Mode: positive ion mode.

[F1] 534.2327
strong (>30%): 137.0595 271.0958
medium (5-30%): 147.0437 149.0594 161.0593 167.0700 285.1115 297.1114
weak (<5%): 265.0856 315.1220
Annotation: C27H36NO10+; most likely C27H32O10 as [M+NH4]+. No structure assigned. Class: Dibenzylbutane lignans. Estimated probability 0.98. RT = 8.3 min.
Chance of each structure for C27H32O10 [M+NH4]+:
COc1cc(C(O)C(CO)Oc2ccc(C(O)C(CO)c3ccc(O)c(OC)c3)cc2OC)ccc1O (44%)
COc1cc(C(O)C(CO)Oc2ccc(C(O)C(CO)Oc3ccccc3OC)cc2OC)ccc1O (6%)
not listed (50%)
Annotated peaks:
137.0595: C8H9O2+
147.0437: C9H7O2+
149.0594: C9H9O2+
161.0593: C10H9O2+
167.0700: C9H11O3+
265.0856: C17H13O3+
271.0958: C16H15O4+
285.1115: C17H17O4+
297.1114: C18H17O4+
315.1220: C18H19O5+

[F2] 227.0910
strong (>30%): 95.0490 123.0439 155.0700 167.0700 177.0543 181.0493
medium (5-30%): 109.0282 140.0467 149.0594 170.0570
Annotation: Ion formula C11H15O5+; adduct and structure open. Class: Organooxygen compounds. Estimated probability 1.00. RT = 8.4 min.
Annotated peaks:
95.0490: C6H7O+
109.0282: C6H5O2+
123.0439: C7H7O2+
140.0467: C7H8O3+•
149.0594: C9H9O2+ loss of C2H6O3
155.0700: C8H11O3+ loss of C3H4O2
167.0700: C9H11O3+ loss of C2H4O2
170.0570: C8H10O4+•
177.0543: C10H9O3+ loss of CH6O2
181.0493: C9H9O4+ loss of C2H6O

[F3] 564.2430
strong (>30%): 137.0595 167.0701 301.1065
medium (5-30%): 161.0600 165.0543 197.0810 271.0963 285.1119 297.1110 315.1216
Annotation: C28H38NO11+; most likely C28H34O11 as [M+NH4]+. No structure assigned. Estimated probability 0.97. RT = 8.3 min.
Annotated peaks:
137.0595: C8H9O2+
161.0600: C10H9O2+
165.0543: C9H9O3+
167.0701: C9H11O3+
197.0810: C10H13O4+
271.0963: C16H15O4+
285.1119: C17H17O4+
297.1110: C18H17O4+
301.1065: C17H17O5+
315.1216: C18H19O5+

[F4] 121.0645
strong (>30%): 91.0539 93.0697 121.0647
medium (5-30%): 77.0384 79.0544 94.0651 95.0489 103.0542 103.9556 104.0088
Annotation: Ion formula C8H9O+; adduct and structure open. Class: Benzene and substituted derivatives. Estimated probability 1.00. RT = 8.3 min.
Annotated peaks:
77.0384: C6H5+ loss of C2H4O
79.0544: C6H7+ loss of C2H2O
91.0539: C7H7+ loss of CH2O
93.0697: C7H9+ loss of CO
95.0489: C6H7O+ loss of C2H2
103.0542: C8H7+ loss of H2O
121.0647: precursor

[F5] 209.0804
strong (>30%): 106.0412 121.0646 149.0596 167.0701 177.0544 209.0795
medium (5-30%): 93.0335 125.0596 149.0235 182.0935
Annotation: Ion formula C11H13O4+; adduct and structure open. Estimated probability 1.00. RT = 8.3 min.
Annotated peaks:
93.0335: C6H5O+
106.0412: C7H6O+•
121.0646: C8H9O+ loss of C3H4O3
125.0596: C7H9O2+ loss of C4H4O2
149.0235: C8H5O3+ loss of C3H8O
149.0596: C9H9O2+ loss of C2H4O2
167.0701: C9H11O3+ loss of C2H2O
177.0544: C10H9O3+ loss of CH4O
209.0795: precursor

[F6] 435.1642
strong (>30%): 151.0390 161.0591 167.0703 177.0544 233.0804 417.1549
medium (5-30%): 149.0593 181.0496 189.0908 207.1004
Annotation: Ion formula C22H27O9+; adduct and structure open. This ion alone may not settle the call. Estimated probability 0.93. RT = 8.3 min.
Annotated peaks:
149.0593: C9H9O2+
151.0390: C8H7O3+
161.0591: C10H9O2+
167.0703: C9H11O3+
177.0544: C10H9O3+
181.0496: C9H9O4+
189.0908: C12H13O2+
207.1004: C12H15O3+
233.0804: C13H13O4+
417.1549: C22H25O8+ loss of H2O

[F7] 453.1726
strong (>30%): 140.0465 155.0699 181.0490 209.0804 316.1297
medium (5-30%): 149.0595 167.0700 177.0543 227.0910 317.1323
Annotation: Ion formula C22H29O10+; adduct and structure open. Class: Organooxygen compounds. Estimated probability 1.00. RT = 8.3 min.
Annotated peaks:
140.0465: C7H8O3+•
149.0595: C9H9O2+
155.0699: C8H11O3+
167.0700: C9H11O3+
177.0543: C10H9O3+
181.0490: C9H9O4+
209.0804: C11H13O4+
227.0910: C11H15O5+
316.1297: C18H20O5+•

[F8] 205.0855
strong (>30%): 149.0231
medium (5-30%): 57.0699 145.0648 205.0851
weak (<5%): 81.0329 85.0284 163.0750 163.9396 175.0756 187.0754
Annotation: Ion formula C12H13O3+; adduct and structure open. Estimated probability 1.00. RT = 8.3 min.
Annotated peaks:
57.0699: C4H9+
145.0648: C10H9O+ loss of C2H4O2
149.0231: C8H5O3+ loss of C4H8
205.0851: precursor

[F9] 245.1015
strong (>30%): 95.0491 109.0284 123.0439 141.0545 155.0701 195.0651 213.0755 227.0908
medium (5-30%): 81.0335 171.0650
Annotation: C11H17O6+; most likely C11H16O6 as [M+H]+. No structure assigned. Estimated probability 0.92. RT = 8.4 min.
Annotated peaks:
81.0335: C5H5O+
95.0491: C6H7O+
109.0284: C6H5O2+
123.0439: C7H7O2+
141.0545: C7H9O3+
155.0701: C8H11O3+ loss of C3H6O3
171.0650: C8H11O4+ loss of C3H6O2
195.0651: C10H11O4+ loss of CH6O2
213.0755: C10H13O5+ loss of CH4O
227.0908: C11H15O5+ loss of H2O

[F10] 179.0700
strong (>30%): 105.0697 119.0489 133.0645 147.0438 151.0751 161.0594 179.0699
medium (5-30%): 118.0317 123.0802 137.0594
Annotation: Ion formula C10H11O3+; adduct and structure open. Estimated probability 1.00. RT = 8.4 min.
Annotated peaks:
105.0697: C8H9+ loss of C2H2O3
119.0489: C8H7O+ loss of C2H4O2
123.0802: C8H11O+ loss of C2O2
133.0645: C9H9O+ loss of CH2O2
137.0594: C8H9O2+ loss of C2H2O
147.0438: C9H7O2+ loss of CH4O
151.0751: C9H11O2+ loss of CO
161.0594: C10H9O2+ loss of H2O
179.0699: precursor

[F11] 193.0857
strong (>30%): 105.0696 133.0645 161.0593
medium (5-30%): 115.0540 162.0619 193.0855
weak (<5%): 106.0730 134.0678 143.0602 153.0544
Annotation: Ion formula C11H13O3+; adduct and structure open. Class: Phenols. Estimated probability 1.00. RT = 8.3 min.
Annotated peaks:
105.0696: C8H9+ loss of C3H4O3
115.0540: C9H7+ loss of C2H6O3
133.0645: C9H9O+ loss of C2H4O2
161.0593: C10H9O2+ loss of CH4O
193.0855: precursor

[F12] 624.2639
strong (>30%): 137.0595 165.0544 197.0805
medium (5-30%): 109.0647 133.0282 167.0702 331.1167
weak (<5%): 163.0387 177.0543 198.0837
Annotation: C30H42NO13+; most likely C30H38O13 as [M+NH4]+. No structure assigned. Class: Dibenzylbutane lignans. Estimated probability 0.99. RT = 8.3 min.
Annotated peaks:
109.0647: C7H9O+
133.0282: C8H5O2+
137.0595: C8H9O2+
163.0387: C9H7O3+
165.0544: C9H9O3+
167.0702: C9H11O3+
197.0805: C10H13O4+
331.1167: C18H19O6+

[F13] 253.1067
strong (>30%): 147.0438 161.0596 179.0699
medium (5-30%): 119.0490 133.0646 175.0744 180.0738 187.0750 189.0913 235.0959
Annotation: C13H17O5+; most likely C13H16O5 as [M+H]+. No structure assigned. Estimated probability 0.85. RT = 8.3 min.
Annotated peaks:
119.0490: C8H7O+
133.0646: C9H9O+
147.0438: C9H7O2+
161.0596: C10H9O2+ loss of C3H8O3
175.0744: C11H11O2+ loss of C2H6O3
179.0699: C10H11O3+ loss of C3H6O2
187.0750: C12H11O2+ loss of CH6O3
189.0913: C12H13O2+ loss of CH2O2 + H2O
235.0959: C13H15O4+ loss of H2O

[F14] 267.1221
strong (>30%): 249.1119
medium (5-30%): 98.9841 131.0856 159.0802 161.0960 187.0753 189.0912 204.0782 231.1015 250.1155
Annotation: C14H19O5+; most likely C14H18O5 as [M+H]+. No structure assigned. Estimated probability 0.94. RT = 8.3 min.
Annotated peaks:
131.0856: C10H11+
159.0802: C11H11O+
161.0960: C11H13O+
187.0753: C12H11O2+ loss of C2H8O3
189.0912: C12H13O2+ loss of C2H6O3
231.1015: C14H15O3+ loss of 2 H2O
249.1119: C14H17O4+ loss of H2O

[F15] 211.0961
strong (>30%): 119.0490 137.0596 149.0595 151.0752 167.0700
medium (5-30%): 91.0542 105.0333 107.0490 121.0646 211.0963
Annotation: Ion formula C11H15O4+; adduct and structure open. Estimated probability 1.00. RT = 8.2 min.
Annotated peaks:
91.0542: C7H7+
105.0333: C7H5O+
107.0490: C7H7O+
119.0490: C8H7O+ loss of C3H8O3
121.0646: C8H9O+ loss of C3H6O3
137.0596: C8H9O2+ loss of C3H6O2
149.0595: C9H9O2+ loss of C2H6O2
151.0752: C9H11O2+ loss of C2H4O2
167.0700: C9H11O3+ loss of C2H4O
211.0963: precursor

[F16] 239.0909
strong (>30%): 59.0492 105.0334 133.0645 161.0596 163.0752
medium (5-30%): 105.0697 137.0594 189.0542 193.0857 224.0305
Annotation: C12H15O5+; most likely C12H14O5 as [M+H]+. No structure assigned. Estimated probability 0.93. RT = 8.3 min.
Annotated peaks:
59.0492: C3H7O+
105.0334: C7H5O+
105.0697: C8H9+
133.0645: C9H9O+
137.0594: C8H9O2+
161.0596: C10H9O2+ loss of C2H6O3
163.0752: C10H11O2+ loss of C2H4O3
189.0542: C11H9O3+ loss of CH6O2
193.0857: C11H13O3+ loss of CH2O2

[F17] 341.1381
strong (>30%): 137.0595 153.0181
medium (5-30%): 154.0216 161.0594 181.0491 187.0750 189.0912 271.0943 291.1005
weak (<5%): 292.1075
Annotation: Ion formula C20H21O5+; adduct and structure open. Estimated probability 0.94. RT = 8.4 min.
Annotated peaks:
137.0595: C8H9O2+
153.0181: C7H5O4+
161.0594: C10H9O2+
181.0491: C9H9O4+
187.0750: C12H11O2+
189.0912: C12H13O2+
291.1005: C19H15O3+ loss of CH6O2

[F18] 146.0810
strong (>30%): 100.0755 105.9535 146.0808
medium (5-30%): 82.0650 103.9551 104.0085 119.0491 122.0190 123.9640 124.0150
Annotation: C6H12NO3+; most likely C6H11NO3 as [M+H]+. No structure assigned. Class: Carboxylic acids and derivatives. Estimated probability 0.96. RT = 8.2 min.
Chance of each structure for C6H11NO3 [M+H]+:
CN1CC(O)CC1C(=O)O (5%)
O=C(O)C1CCC(O)CN1 (5%)
O=C(O)C1CC(O)CCN1 (3%)
not listed (87%)
Annotated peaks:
82.0650: C5H8N+ loss of CH2O2 + H2O
100.0755: C5H10NO+ loss of CH2O2
146.0808: precursor

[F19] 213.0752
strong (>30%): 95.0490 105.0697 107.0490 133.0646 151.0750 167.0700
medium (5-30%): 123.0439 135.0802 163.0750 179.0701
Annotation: Ion formula C10H13O5+; adduct and structure open. Estimated probability 0.98. RT = 8.3 min.
Annotated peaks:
95.0490: C6H7O+
105.0697: C8H9+
107.0490: C7H7O+
123.0439: C7H7O2+ loss of C3H6O3
133.0646: C9H9O+ loss of CH4O4
135.0802: C9H11O+ loss of CH2O4
151.0750: C9H11O2+ loss of CH2O3
167.0700: C9H11O3+ loss of CH2O2

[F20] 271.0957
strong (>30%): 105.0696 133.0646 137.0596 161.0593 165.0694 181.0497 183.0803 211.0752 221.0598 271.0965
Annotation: Ion formula C16H15O4+; adduct and structure open. Possibly formed in the source. Estimated probability 1.00. RT = 8.3 min.
Annotated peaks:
105.0696: C8H9+
133.0646: C9H9O+
137.0596: C8H9O2+
161.0593: C10H9O2+
165.0694: C13H9+
181.0497: C9H9O4+ loss of C7H6
183.0803: C13H11O+ loss of C3H4O3
211.0752: C14H11O2+ loss of C2H4O2
221.0598: C15H9O2+ loss of CH6O2
271.0965: precursor

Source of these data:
The study covers: Bacteria, Fungi
MS platform: Q Exactive Plus
Run details: material: wood shavings extract; method: reverse phase LC-MS/MS, Q Exactive Plus; extract: 50% methanol soak
Study: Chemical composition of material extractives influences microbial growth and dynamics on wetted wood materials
Tags: metabolomics, built environment, wood
